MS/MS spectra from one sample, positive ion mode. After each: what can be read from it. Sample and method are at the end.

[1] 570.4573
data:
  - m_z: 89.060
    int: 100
    ion: "C4H9O2+"
  - m_z: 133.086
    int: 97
    ion: "C6H13O3+"
  - m_z: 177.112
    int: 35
    ion: "C8H17O4+"
  - m_z: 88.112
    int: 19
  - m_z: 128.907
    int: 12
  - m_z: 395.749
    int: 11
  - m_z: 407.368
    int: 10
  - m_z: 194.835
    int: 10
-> Ion C29H64NO9+, likely [M+NH4]+ of C29H60O9; structure open. Estimated probability 0.92. It comes off at 18.7 min. Energy setting: 30.
Chance of each structure for C29H60O9 [M+NH4]+: CCCCCCCCCCCC(C)OCCOCCOCCOCCOCCOCCOCCOCCO 0.26; CCCCCCCCCCCCCOCCOCCOCCOCCOCCOCCOCCOCCO 0.14; CCCCCCCCCCC(CC)OCCOCCOCCOCCOCCOCCOCCOCCO (in silico) 0.04; CCCCCCC(CCCCCC)OCCOCCOCCOCCOCCOCCOCCOCCO (in silico) 0.03; something else 0.53

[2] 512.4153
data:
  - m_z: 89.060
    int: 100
    ion: "C4H9O2+"
  - m_z: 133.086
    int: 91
    ion: "C6H13O3+"
  - m_z: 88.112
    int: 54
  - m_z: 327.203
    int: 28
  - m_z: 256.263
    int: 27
    ion: "C16H34NO+"
  - m_z: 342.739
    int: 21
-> Composition C26H58NO8+; not identified further. Class: Organooxygen compounds. Estimated probability 0.99. It comes off at 18.7 min. Energy setting: 30.

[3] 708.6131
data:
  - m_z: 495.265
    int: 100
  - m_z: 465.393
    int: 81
    ion: "C29H53O4+"
  - m_z: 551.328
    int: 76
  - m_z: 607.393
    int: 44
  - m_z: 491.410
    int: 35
    ion: "C31H55O4+"
  - m_z: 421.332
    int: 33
    ion: "C26H45O4+"
  - m_z: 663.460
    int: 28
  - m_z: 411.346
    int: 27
    ion: "C25H47O4+"
  - m_z: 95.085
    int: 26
    ion: "C7H11+"
  - m_z: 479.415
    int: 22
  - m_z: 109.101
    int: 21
    ion: "C8H13+"
  - m_z: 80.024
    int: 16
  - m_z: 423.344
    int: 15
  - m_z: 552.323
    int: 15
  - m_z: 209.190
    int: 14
    ion: "C14H25O+"
  - m_z: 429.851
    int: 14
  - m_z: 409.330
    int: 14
    ion: "C25H45O4+"
  - m_z: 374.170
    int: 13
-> Level 3: TG 40:2 | C43H78O6 | [M+NH4]+. It comes off at 18.7 min. Energy setting: 30.

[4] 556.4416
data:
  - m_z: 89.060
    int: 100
    ion: "C4H9O2+"
  - m_z: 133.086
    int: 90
    ion: "C6H13O3+"
  - m_z: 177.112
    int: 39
    ion: "C8H17O4+"
  - m_z: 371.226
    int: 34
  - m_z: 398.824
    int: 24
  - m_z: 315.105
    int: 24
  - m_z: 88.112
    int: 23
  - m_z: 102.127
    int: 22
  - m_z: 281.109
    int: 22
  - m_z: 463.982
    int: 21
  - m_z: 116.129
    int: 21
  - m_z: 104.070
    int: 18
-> Composition C28H62NO9+; not identified further. Estimated probability 1.00. It comes off at 18.7 min. Energy setting: 30.

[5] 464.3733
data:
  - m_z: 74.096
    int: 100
    ion: "C4H12N+"
  - m_z: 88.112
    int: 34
    ion: "C5H14N+"
  - m_z: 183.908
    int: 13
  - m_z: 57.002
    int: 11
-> Composition C28H50NO4+; not identified further. Estimated probability 0.91. It comes off at 18.7 min. Energy setting: 30.

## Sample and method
Species: Caenorhabditis elegans
Instrument: Thermo Orbitrap ID-X Tribrid
Material: whole worms (day 1 adults)
Genotype: osm-8(dr170) mutant
Method: positive mode lipidomics, C18
Time: day 1 adult
Medium: NGM plates with OP50, 51 mM NaCl
Run details: sample source: C.Elegans tissue
Project: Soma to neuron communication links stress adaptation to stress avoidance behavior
